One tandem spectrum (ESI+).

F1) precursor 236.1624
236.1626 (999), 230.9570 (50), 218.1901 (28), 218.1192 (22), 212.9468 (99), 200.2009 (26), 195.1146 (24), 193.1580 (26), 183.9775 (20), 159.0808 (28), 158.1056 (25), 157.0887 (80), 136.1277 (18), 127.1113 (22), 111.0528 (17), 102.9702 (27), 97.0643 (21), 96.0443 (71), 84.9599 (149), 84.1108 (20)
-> Unknown. Elutes at 415 s.

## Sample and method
Instrument: Q Exactive
Study design: Non-targeted metabolomics of dissolved organic matter extracted from seawater of a Patagonian fjord. Samples were taken at several stations and depths.
Run details: run type: blank
Data set: DOM - Patagonia Fjord
